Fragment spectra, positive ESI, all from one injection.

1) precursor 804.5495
184.0728(100)
401.3402(36) = C27H45O2+
402.3438(16)
403.3498(3)
Identity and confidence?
phosphatidylcholine; PC 38:7; C46H78NO8P; [M+H]+. Retention 559 s.

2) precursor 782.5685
123.1176(3)
141.0189(2)
146.9797(26)
147.9839(3)
184.0719(100)
185.0734(5)
295.2175(2)
369.3582(3)
370.3613(4)
391.2927(2)
493.3809(2)
503.3409(3)
504.3109(2)
577.5182(2)
578.5198(3)
597.4615(5)
597.4999(3)
598.4852(3)
599.5083(10) = C34H73NaO4P+ (loss of C8H9NO4)
600.5073(2)
601.5095(3)
721.4707(4)
723.4897(5) = C39H73NaO8P+ (loss of C3H9N)
724.5030(2)
780.6391(3)
782.5789(5)
What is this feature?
Composition C42H82NNaO8P+; not identified further. Retention 646 s.

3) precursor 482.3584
86.0954(7)
104.1070(100) = C5H14NO+
105.1076(11)
121.1019(5)
125.0001(30) = C2H6O4P+
166.0636(6)
181.0218(12)
184.0733(57)
185.0626(7)
240.1049(6)
279.2665(5)
369.0692(5)
480.3426(5)
482.3634(15) = precursor
Best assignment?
[M+H]+ of LPC O-16:0, C24H52NO6P; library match, given at the level the spectrum supports. Retention 413 s.

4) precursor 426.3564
81.0710(4)
85.0282(100) = C4H5O2+
85.0647(3)
86.0306(13)
86.0945(5)
86.9546(5)
96.0909(5)
109.0957(6)
111.0808(4) = C7H11O+
123.1164(5) = C9H15+
124.9990(7)
135.1180(4)
144.1023(39) = C7H14NO2+
145.0201(6)
145.1077(6)
163.0130(4)
168.9754(3)
177.1734(5)
184.0760(7)
185.0734(4)
190.9623(3)
216.9740(3)
231.0899(3)
247.2415(5) = C18H31+ (loss of C7H17NO4)
311.1198(3)
367.2921(5)
368.3002(3)
426.3512(27)
Best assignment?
Composition C25H48NO4+; not identified further. Class: Fatty Acyls. Retention 467 s.

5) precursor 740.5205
121.0988(8)
135.1105(6)
153.0481(5)
164.0093(14) = C4H7NO4P+
167.1456(6)
184.0332(6)
184.0758(100)
185.0759(20)
186.0772(12)
233.2212(6)
259.2430(5) = C19H31+
265.2281(8)
265.2587(11)
308.2961(6) = C20H38NO+
369.3378(10)
441.2162(5)
577.4763(6)
577.5160(22) = C37H69O4+ (loss of C4H6NO4P)
599.4893(11)
600.5161(7)
603.5280(32)
697.4537(8)
697.5010(5)
What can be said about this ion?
Best ion formula, uncertain: C41H75NO8P+. Retention 597 s.

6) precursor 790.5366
86.0935(8)
130.1519(6)
184.0719(100)
185.0809(10) = C9H13O4+
191.0483(7)
191.0715(10)
205.0852(7) = C12H13O3+
377.1013(6)
575.4261(6)
788.6231(8)
Best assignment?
Composition C45H77NO8P+; not identified further. Retention 731 s.

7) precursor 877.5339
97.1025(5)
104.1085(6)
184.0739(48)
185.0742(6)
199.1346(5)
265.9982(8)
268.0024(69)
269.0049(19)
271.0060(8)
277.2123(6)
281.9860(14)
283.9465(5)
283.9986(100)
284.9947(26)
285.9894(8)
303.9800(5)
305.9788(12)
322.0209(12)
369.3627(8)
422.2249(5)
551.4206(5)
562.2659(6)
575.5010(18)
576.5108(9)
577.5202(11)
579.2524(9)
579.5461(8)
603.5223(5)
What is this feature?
Not annotated. Retention 597 s.

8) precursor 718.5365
85.0983(3)
93.0722(4)
109.1026(10)
113.0965(5) = C7H13O+
121.0994(5)
125.1231(4)
135.1128(10)
139.1151(3)
141.1246(4)
149.1320(4)
163.1442(6)
182.0235(3)
184.0727(60)
239.1674(3)
239.2400(12)
247.2370(3)
265.2495(8)
308.2892(9)
313.2769(10) = C22H35N+•
340.2947(4)
577.5140(100) = C37H69O4+ (loss of C2H8NO4P)
578.5161(54) = C36H68NO4+ (loss of C3H9O4P)
579.5367(10) = C37H71O4+ (loss of C2H6NO4P)
Annotation?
Composition C39H77NO8P+; not identified further. Class: Glycerophospholipids. Retention 574 s.

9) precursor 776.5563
109.1005(4) = C8H13+
122.1028(4)
133.1032(4)
143.0865(4)
146.9801(4)
147.1253(4)
176.1565(4)
184.0439(3)
184.0737(100)
185.0793(5)
185.1300(5)
186.0926(5)
201.1648(3)
223.1677(6) = C14H23O2+
258.1026(4)
307.2967(7) = C21H39O+
385.2715(45)
386.2771(10)
387.2896(4)
392.2897(5) = C20H43NO4P+
393.3006(7) = C24H41O4+
467.3258(3)
526.0855(4)
597.4699(4)
597.5092(6)
635.5343(4)
772.5637(4)
773.6368(4)
Which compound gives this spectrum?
Composition C45H79NO7P+; not identified further. Retention 573 s.

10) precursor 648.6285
96.0888(3)
97.0703(3)
98.0702(4)
111.1153(3)
136.0742(3)
184.0769(4)
252.2697(15) = C17H34N+
253.2425(4)
253.2728(6)
264.2677(100) = C18H34N+
265.2664(19)
282.2769(13) = C18H36NO+
349.3445(3)
What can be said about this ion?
ceramide; Cer 18:1;O2/24:1; C42H81NO3; [M+H]+. Double-bond positions are not determined. Retention 599 s.

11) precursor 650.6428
116.0753(3)
175.1509(4)
185.0451(4)
187.1446(3)
247.2402(5) = C18H31+
252.2662(16) = C17H34N+
253.2693(8)
264.2674(100) = C18H34N+
265.2681(23)
266.2734(3)
282.2810(26)
283.2924(4)
307.1048(3)
368.3766(5)
630.6130(3)
632.6520(4)
What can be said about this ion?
Lipid: Cer 18:1;O2/24:0 (C42H83NO3, [M+H]+). Retention 633 s.

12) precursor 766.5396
101.0710(4)
151.1517(4)
161.0945(5)
164.0046(10)
184.0312(4)
184.0747(100)
185.0765(12)
186.0715(8)
245.2339(5)
259.2354(4)
405.3180(4)
441.2292(5)
626.4478(4)
627.4916(5)
627.5337(7) = C41H71O4+ (loss of C2H6NO4P)
628.5261(6) = C40H70NO4+ (loss of C3H7O4P)
669.5328(4)
747.5936(4)
Identity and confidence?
Precursor ion composition C43H77NO8P+; no structure assigned. Retention 643 s.

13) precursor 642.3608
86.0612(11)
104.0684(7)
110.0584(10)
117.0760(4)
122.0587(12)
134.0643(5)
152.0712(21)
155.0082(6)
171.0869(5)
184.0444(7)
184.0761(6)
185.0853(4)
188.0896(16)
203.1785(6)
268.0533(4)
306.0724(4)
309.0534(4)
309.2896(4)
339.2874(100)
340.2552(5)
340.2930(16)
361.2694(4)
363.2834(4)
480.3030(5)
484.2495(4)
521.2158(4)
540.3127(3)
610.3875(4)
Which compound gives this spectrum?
Unassigned. Retention 391 s.

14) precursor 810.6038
146.9834(17) = C4H4O4P+
184.0734(100)
185.0755(12)
234.0107(4)
347.1870(4)
542.2321(4)
606.5438(4)
627.4550(7)
628.5438(4)
695.4630(3)
747.4390(4)
751.4355(5)
756.5615(10) = C46H79NO5P+ (loss of 3 H2O)
810.6074(4) = precursor
Annotation?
[M+H]+ of PC 38:4, C46H84NO8P. Retention 738 s.

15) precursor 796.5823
119.0854(7) = C9H11+
124.9969(4)
146.9773(10)
151.1476(5) = C11H19+
161.1290(4)
164.0033(8)
176.1135(6)
184.0738(100)
185.0794(15)
185.1512(4)
186.0794(5)
221.0727(4)
241.1980(5)
261.9630(4)
310.3206(4)
369.3398(9)
384.3292(5)
640.3292(4)
653.5489(19)
654.5363(5)
655.5610(7) = C43H75O4+ (loss of C2H8NO4P)
655.6006(7) = C44H79O3+ (loss of CH4NO5P)
656.5599(5) = C42H74NO4+ (loss of C3H9O4P)
Identity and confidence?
Composition C45H83NO8P+; not identified further. Retention 604 s.

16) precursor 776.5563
79.0515(2)
93.0705(3)
105.0665(2)
146.9865(2)
183.1147(2)
184.0723(100)
185.0736(8)
294.3118(4)
307.2993(3)
385.2693(27) = C18H42O6P+
386.2744(12)
387.2779(3)
392.2367(2)
392.2883(9)
636.5330(2)
Identity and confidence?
Composition C45H79NO7P+; not identified further. Retention 541 s.

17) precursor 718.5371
81.0663(5)
95.0856(19) = C7H11+
97.1007(12) = C7H13+
109.0973(5)
121.1067(5)
123.1162(7) = C9H15+
137.1348(9)
184.0742(35)
239.2346(23) = C16H31O+
247.2401(11) = C18H31+
264.2675(16) = C18H34N+
265.2555(10)
266.2661(5)
267.1013(4) = C17H15O3+
282.2805(25) = C18H36NO+
300.2843(18)
301.2973(4)
309.2433(5) = C19H33O3+
313.2717(11) = C19H37O3+
339.2864(4) = C21H39O3+
340.2878(5)
538.5258(19)
539.5112(6)
556.5289(8) = C34H70NO4+ (loss of C5H7O4P)
577.4514(5)
577.5147(100) = C37H69O4+ (loss of C2H8NO4P)
578.5164(43)
579.5313(12) = C37H71O4+ (loss of C2H6NO4P)
What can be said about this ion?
Composition C39H77NO8P+; not identified further. Retention 606 s.

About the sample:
Source: Mus musculus
Instrument: maXis
Preparation in this study: Frozen tissue extracted with methanol-water (7:3), sulfadimethoxine internal standard; reverse phase C18 LC, ESI positive, maXis Impact HD QTOF.
Sample: background: antibiotic treated (ampicillin, vancomycin, neomycin, metronidazole); health: healthy; treatment: gavage of Taurocholic acid; method: C18 reverse phase, ESI positive, maXis Impact HD; extract: methanol-water (7:3); material: blood
Data set: Antibiotic Mice All Tissue
